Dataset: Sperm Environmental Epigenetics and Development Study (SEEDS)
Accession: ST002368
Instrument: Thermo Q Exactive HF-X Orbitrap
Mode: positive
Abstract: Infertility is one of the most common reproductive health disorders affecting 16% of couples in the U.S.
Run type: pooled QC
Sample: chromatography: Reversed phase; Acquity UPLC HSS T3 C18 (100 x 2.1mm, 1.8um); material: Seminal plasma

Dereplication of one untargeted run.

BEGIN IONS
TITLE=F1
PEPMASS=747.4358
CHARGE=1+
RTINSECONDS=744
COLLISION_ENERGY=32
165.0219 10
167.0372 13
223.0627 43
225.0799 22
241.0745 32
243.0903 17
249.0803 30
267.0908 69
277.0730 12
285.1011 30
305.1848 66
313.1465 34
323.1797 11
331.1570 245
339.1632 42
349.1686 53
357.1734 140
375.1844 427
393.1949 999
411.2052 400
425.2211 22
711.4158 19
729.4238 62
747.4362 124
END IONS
Formula C40H55FN8O5 ([M+H]+), rings plus double bonds: 17. No structure assigned.
Peaks: 223.0627 C9H8FN4O2+; 305.1848 C10H22FN8O2+; 331.1570 C17H20FN4O2+; 357.1734 C19H22FN4O2+; 729.4238 C40H54FN8O4+ loss of H2O; 747.4362 C40H56FN8O5+ (precursor)

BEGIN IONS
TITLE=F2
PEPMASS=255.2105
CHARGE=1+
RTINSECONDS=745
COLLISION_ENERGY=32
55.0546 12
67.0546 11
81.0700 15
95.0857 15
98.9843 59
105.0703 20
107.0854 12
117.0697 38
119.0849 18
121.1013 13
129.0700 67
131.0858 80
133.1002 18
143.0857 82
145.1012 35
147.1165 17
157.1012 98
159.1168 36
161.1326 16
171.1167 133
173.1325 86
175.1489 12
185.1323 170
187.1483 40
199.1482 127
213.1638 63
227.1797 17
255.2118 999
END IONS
Composition C19H27+; not identified further.
Peaks: 55.0546 C4H7+; 67.0546 C5H7+; 81.0700 C6H9+; 95.0857 C7H11+; 105.0703 C8H9+; 107.0854 C8H11+; 117.0697 C9H9+; 119.0849 C9H11+; 121.1013 C9H13+; 129.0700 C10H9+; 131.0858 C10H11+; 143.0857 C11H11+; 145.1012 C11H13+; 147.1165 C11H15+; 157.1012 C12H13+ loss of C7H14; 159.1168 C12H15+ loss of C7H12; 161.1326 C12H17+ loss of C7H10; 171.1167 C13H15+ loss of C6H12; 173.1325 C13H17+ loss of C6H10; 175.1489 C13H19+ loss of C6H8; 185.1323 C14H17+ loss of C5H10; 187.1483 C14H19+ loss of C5H8; 199.1482 C15H19+ loss of C4H8; 213.1638 C16H21+ loss of C3H6; 227.1797 C17H23+ loss of C2H4; 255.2118 C19H27+ (precursor)

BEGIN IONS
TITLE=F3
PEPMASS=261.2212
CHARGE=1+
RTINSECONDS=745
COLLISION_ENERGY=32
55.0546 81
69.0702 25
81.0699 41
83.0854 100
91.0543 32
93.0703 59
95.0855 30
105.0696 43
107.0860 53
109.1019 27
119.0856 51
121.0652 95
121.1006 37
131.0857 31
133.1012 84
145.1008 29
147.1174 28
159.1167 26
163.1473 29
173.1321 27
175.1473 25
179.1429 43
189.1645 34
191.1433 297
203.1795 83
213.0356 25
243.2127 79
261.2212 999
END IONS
Composition C18H29O+; not identified further.
Peaks: 55.0546 C4H7+; 69.0702 C5H9+; 81.0699 C6H9+; 83.0854 C6H11+; 91.0543 C7H7+; 93.0703 C7H9+; 95.0855 C7H11+; 105.0696 C8H9+; 107.0860 C8H11+; 109.1019 C8H13+; 119.0856 C9H11+; 121.0652 C8H9O+; 121.1006 C9H13+; 131.0857 C10H11+; 133.1012 C10H13+; 145.1008 C11H13+; 147.1174 C11H15+; 159.1167 C12H15+; 163.1473 C12H19+ loss of C6H10O; 173.1321 C13H17+ loss of C5H12O; 175.1473 C13H19+ loss of C5H10O; 179.1429 C12H19O+ loss of C6H10; 189.1645 C14H21+ loss of C4H8O; 191.1433 C13H19O+ loss of C5H10; 203.1795 C15H23+ loss of C3H6O; 261.2212 C18H29O+ (precursor)
